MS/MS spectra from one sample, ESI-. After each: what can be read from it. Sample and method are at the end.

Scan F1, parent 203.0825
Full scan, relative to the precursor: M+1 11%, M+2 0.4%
160.0955 (84), 143.0690 (177), 117.0534 (837), 116.0500 (414, C8H6N- (C3H5NO2 lost)), 83.9304 (102), 75.0277 (202), 74.0243 (999, C2H4NO2- (C9H7N lost)), 72.0088 (81, C2H2NO2- (C9H9N lost)), 61.9880 (134), 59.0134 (174, C2H3O2- (C9H8N2 lost))
Annotation?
The ion is C11H11N2O2-. Likely class: Indoles and derivatives. Retention time: 6.5 min. Collision energy 35.

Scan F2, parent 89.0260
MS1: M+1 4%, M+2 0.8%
89.0240 (596, C3H5O3- (precursor)), 43.0185 (999, C2H3O- (CH2O2 lost)), 41.0029 (341, C2HO- (CH4O2 lost))
Best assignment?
The ion is C3H5O3-. Retention time: 6.5 min. Collision energy 35.

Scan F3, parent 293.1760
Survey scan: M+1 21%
236.1047 (411, C13H16O4-•), 221.1539 (999, C14H21O2- (C3H4O2 lost)), 220.1460 (381, C14H20O2-•), 193.1592 (265, C13H21O- (C4H4O3 lost)), 192.1150 (192, C12H16O2-•), 136.0886 (210, C9H12O-•), 112.9849 (126), 89.0240 (188, C3H5O3-), 71.0135 (157, C3H3O2-), 61.9880 (213)
Best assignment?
The ion is C17H25O4-. Retention time: 6.5 min. Collision energy 35.

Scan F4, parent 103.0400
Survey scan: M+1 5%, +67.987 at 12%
103.0396 (437, C4H7O3- (precursor)), 73.0291 (278, C3H5O2- (CH2O lost)), 61.9879 (55), 59.0134 (899, C2H3O2- (C2H4O lost)), 57.0342 (999, C3H5O- (CH2O2 lost)), 55.0186 (47, C3H3O- (CH4O2 lost)), 43.0015 (94), 41.9981 (144), 41.0029 (206, C2HO- (C2H6O2 lost))
What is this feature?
The ion is C4H7O3-. Retention time: 6.5 min. Collision energy 35.

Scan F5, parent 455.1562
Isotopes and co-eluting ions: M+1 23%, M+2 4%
175.0241 (213, C6H7O6-), 153.0444 (215), 152.0428 (523), 151.0394 (999, C8H7O3-), 115.0281 (210), 114.0272 (304), 113.0238 (959, C5H5O3-), 107.0497 (194, C7H7O-), 85.0290 (494, C4H5O2-), 59.0134 (220, C2H3O2-)
Which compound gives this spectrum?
C21H27O11-; most likely C21H28O11 as [M-H]-. No structure assigned. Retention time: 6.6 min. Collision energy 35.

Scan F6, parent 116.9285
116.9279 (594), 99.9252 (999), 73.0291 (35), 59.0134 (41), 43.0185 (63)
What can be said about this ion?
Not annotated. Retention time: 6.5 min. Collision energy 35.

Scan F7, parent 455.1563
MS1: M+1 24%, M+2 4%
279.1226 (129, C15H19O5- (C6H8O6 lost)), 175.0240 (328, C6H7O6-), 151.0394 (894, C8H7O3-), 133.0136 (97, C4H5O5-), 113.0238 (999, C5H5O3-), 107.0497 (136, C7H7O-), 95.0133 (171, C5H3O2-), 85.0290 (445, C4H5O2-), 71.0134 (172, C3H3O2-), 59.0134 (127, C2H3O2-)
What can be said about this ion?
C21H27O11-; most likely C21H28O11 as [M-H]-. No structure assigned. Retention time: 6.7 min. Collision energy 35.

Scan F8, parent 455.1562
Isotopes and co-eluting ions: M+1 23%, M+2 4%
280.1261 (200), 175.0241 (289, C6H7O6-), 152.0428 (579), 151.0395 (987, C8H7O3-), 114.0272 (316), 113.0239 (999, C5H5O3-), 107.0497 (176, C7H7O-), 95.0134 (196, C5H3O2-), 85.0291 (479, C4H5O2-), 59.0134 (180, C2H3O2-)
Annotation?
C21H27O11-; most likely C21H28O11 as [M-H]-. No structure assigned. Retention time: 6.6 min. Collision energy 35.

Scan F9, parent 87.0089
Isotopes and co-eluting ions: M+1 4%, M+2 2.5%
87.0083 (628, C3H3O3- (precursor)), 54.9666 (167), 43.0298 (348), 43.0185 (476, C2H3O- (CO2 lost)), 41.0029 (999, C2HO- (CH2O2 lost))
What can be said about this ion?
The ion is C3H3O3-. Retention time: 6.4 min. Collision energy 35.

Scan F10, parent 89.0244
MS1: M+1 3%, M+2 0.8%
89.0239 (586, C3H5O3- (precursor)), 43.0185 (999, C2H3O- (CH2O2 lost)), 41.0029 (313, C2HO- (CH4O2 lost))
What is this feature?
The ion is C3H5O3-. Retention time: 6.6 min. Collision energy 35.

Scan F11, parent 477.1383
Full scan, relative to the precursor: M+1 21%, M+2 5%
302.1081 (35), 301.1048 (999, C15H18NaO5- (C6H8O6 lost)), 275.1254 (340, C14H20NaO4-), 257.1151 (79, C14H18NaO3-), 189.1278 (73, C13H17O-), 173.0214 (36)
What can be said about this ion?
C21H26NaO11-; most likely C21H28O11 as [M+Na-2H]-. No structure assigned. This ion alone may not settle the call. Retention time: 6.5 min. Collision energy 35.

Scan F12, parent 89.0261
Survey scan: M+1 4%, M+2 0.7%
89.0239 (516, C3H5O3- (precursor)), 43.0185 (999, C2H3O- (CH2O2 lost)), 41.0029 (274, C2HO- (CH4O2 lost))
Which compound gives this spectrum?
The ion is C3H5O3-. Retention time: 6.6 min. Collision energy 35.

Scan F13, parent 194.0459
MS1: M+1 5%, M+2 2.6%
176.8950 (78), 150.0557 (86, C8H8NO2- (CO2 lost)), 116.9280 (129), 108.0450 (295, C6H6NO- (C3H2O3 lost)), 107.9364 (62), 100.0035 (657, C3H2NO3- (C6H6O lost)), 93.0341 (999, C6H5O- (C3H3NO3 lost)), 76.9698 (72), 74.0243 (568, C2H4NO2- (C7H4O2 lost)), 41.9981 (247, CNO- (C8H8O3 lost))
Which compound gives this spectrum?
The ion is C9H8NO4-. Likely class: Carboxylic acids and derivatives. Retention time: 6.5 min. Collision energy 35.

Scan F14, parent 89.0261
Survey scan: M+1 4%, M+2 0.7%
89.0240 (525, C3H5O3- (precursor)), 43.0185 (999, C2H3O- (CH2O2 lost)), 41.0029 (279, C2HO- (CH4O2 lost))
Which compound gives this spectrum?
The ion is C3H5O3-. Retention time: 6.6 min. Collision energy 35.

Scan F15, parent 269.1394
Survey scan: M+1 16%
269.1382 (96, C14H21O5- (precursor)), 225.1488 (186, C13H21O3- (CO2 lost)), 207.1385 (47, C13H19O2- (CH2O3 lost)), 141.0915 (360, C8H13O2- (C6H8O3 lost)), 100.9331 (79), 94.9246 (157), 92.9275 (265), 89.0239 (999, C3H5O3- (C11H16O2 lost)), 71.0134 (98, C3H3O2- (C11H18O3 lost)), 59.0134 (212, C2H3O2-)
Best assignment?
C14H21O5-; most likely C14H22O5 as [M-H]-. No structure assigned. Retention time: 6.5 min. Collision energy 35.

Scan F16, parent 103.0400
103.0396 (78, C4H7O3- (precursor)), 73.0291 (58, C3H5O2- (CH2O lost)), 59.0134 (999, C2H3O2- (C2H4O lost)), 57.0342 (187, C3H5O- (CH2O2 lost)), 41.9981 (49), 41.0029 (299, C2HO- (C2H6O2 lost))
Annotation?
The ion is C4H7O3-. Retention time: 6.6 min. Collision energy 35.

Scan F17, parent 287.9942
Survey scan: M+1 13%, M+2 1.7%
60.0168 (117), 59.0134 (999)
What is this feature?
No confident match or formula. Retention time: 6.7 min. Collision energy 35.

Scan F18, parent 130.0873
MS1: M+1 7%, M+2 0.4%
113.0435 (39), 87.0447 (999, C4H7O2- (C2H5N lost)), 85.0655 (65, C5H9O- (CH3NO lost)), 70.0375 (47), 69.0342 (60, C4H5O- (C2H7NO lost)), 59.0134 (118, C2H3O2- (C4H9N lost)), 58.0294 (64, C2H4NO- (C4H8O lost)), 44.9978 (44, CHO2- (C5H11N lost)), 43.0015 (97), 41.9981 (445, CNO- (C5H12O lost))
What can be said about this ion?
The ion is C6H12NO2-. Retention time: 6.6 min. Collision energy 35.

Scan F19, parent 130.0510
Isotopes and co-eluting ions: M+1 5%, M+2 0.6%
88.0399 (999, C3H6NO2- (C2H2O lost))
What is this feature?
The ion is C5H8NO3-. Retention time: 6.5 min. Collision energy 35.

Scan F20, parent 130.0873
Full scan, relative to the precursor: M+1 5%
130.0867 (994, C6H12NO2- (precursor)), 88.0399 (999, C3H6NO2- (C3H6 lost)), 86.0607 (37), 44.0138 (32), 43.0185 (31), 41.9981 (84, CNO- (C5H12O lost))
What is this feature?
The ion is C6H12NO2-. Retention time: 6.5 min. Collision energy 35.

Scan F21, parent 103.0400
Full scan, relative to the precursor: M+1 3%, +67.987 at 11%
103.0396 (392, C4H7O3- (precursor)), 73.0291 (257, C3H5O2- (CH2O lost)), 61.9880 (32), 59.0134 (958, C2H3O2- (C2H4O lost)), 57.0342 (999, C3H5O- (CH2O2 lost)), 55.0186 (39), 43.0014 (83), 41.9981 (121), 41.0029 (182, C2HO- (C2H6O2 lost))
Best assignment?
The ion is C4H7O3-. Retention time: 6.5 min. Collision energy 35.

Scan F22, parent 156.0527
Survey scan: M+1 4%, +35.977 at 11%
113.0464 (47), 96.0198 (52, C3H2N3O- (CH4N2O lost)), 69.0090 (31), 60.0168 (125), 59.0134 (380), 41.9981 (999, CNO- (C3H6N4O lost)), 41.0141 (39)
Identity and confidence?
C4H6N5O2-; most likely C4H7N5O2 as [M-H]-. No structure assigned. Retention time: 6.7 min. Collision energy 35.
Structure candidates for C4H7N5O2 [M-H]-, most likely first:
  5-guanidinohydantoin, N=C(N)NC1NC(=O)NC1=O, p=0.06
  2,4-diamino-5-hydroxyimino-1,2-dihydropyrimidin-6-one, NC1=NC(N)NC(=O)C1=NO, p=0.05
  other, p=0.89

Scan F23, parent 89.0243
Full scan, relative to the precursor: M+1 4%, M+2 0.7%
89.0240 (564, C3H5O3- (precursor)), 43.0185 (999, C2H3O- (CH2O2 lost)), 41.0029 (333, C2HO- (CH4O2 lost))
What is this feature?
The ion is C3H5O3-. Retention time: 6.5 min. Collision energy 35.

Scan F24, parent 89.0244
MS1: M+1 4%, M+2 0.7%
89.0239 (544, C3H5O3- (precursor)), 43.0185 (999, C2H3O- (CH2O2 lost)), 41.0029 (308, C2HO- (CH4O2 lost))
What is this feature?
The ion is C3H5O3-. Retention time: 6.6 min. Collision energy 35.

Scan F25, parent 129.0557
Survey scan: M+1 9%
129.0553 (401, C6H9O3- (precursor)), 108.9226 (274), 85.0290 (785, C4H5O2- (C2H4O lost)), 80.9647 (623), 67.0203 (280), 67.0185 (974, C4H3O- (C2H6O2 lost)), 59.0135 (329, C2H3O2- (C4H6O lost)), 57.0342 (999, C3H5O- (C3H4O2 lost)), 41.9982 (550), 41.0029 (526, C2HO- (C4H8O2 lost))
What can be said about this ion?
The ion is C6H9O3-. Retention time: 6.4 min. Collision energy 35.

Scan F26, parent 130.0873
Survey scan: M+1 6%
130.0867 (999, C6H12NO2- (precursor)), 88.0399 (22, C3H6NO2- (C3H6 lost)), 84.0815 (14, C5H10N- (CH2O2 lost)), 82.0657 (11, C5H8N- (CH4O2 lost)), 61.8974 (7), 58.9958 (9), 58.0294 (15, C2H4NO- (C4H8O lost)), 44.9977 (22, CHO2- (C5H11N lost)), 41.9981 (79, CNO- (C5H12O lost)), 40.0188 (7, C2H2N- (C4H10O2 lost))
Which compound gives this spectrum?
The ion is C6H12NO2-. Retention time: 6.7 min. Collision energy 35.

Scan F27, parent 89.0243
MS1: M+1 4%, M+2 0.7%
89.0240 (579, C3H5O3- (precursor)), 43.0185 (999, C2H3O- (CH2O2 lost)), 41.0029 (348, C2HO- (CH4O2 lost))
What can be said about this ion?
The ion is C3H5O3-. Retention time: 6.4 min. Collision energy 35.

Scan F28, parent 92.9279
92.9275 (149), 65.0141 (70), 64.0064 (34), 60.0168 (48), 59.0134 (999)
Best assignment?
No confident match or formula. Retention time: 6.5 min. Collision energy 35.

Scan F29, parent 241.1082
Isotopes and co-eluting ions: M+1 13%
197.1171 (71, C11H17O3- (CO2 lost)), 123.0813 (79, C8H11O- (C4H6O4 lost)), 113.0605 (108, C6H9O2- (C6H8O3 lost)), 97.0656 (66, C6H9O- (C6H8O4 lost)), 83.0498 (392, C5H7O- (C7H10O4 lost)), 81.0343 (67, C5H5O- (C7H12O4 lost)), 61.9879 (429), 59.0134 (999, C2H3O2- (C10H14O3 lost)), 57.0343 (62, C3H5O- (C9H12O4 lost)), 43.0186 (63, C2H3O- (C10H14O4 lost))
Annotation?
The ion is C12H17O5-. Retention time: 6.6 min. Collision energy 35.

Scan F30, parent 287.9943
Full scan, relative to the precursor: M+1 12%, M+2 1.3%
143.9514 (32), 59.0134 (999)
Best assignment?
Unknown. Retention time: 6.4 min. Collision energy 35.

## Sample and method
Organism or sample type: Homo sapiens
Mass spectrometer: Thermo Orbitrap Fusion Lumos Tribrid
Material: bone marrow serum
Method: HILIC negative
Treatment: CD19 CAR T cell therapy
Clinical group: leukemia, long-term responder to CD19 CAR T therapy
Time: day 28 after CAR T infusion
Run details: outcome: Long-term responders
Project: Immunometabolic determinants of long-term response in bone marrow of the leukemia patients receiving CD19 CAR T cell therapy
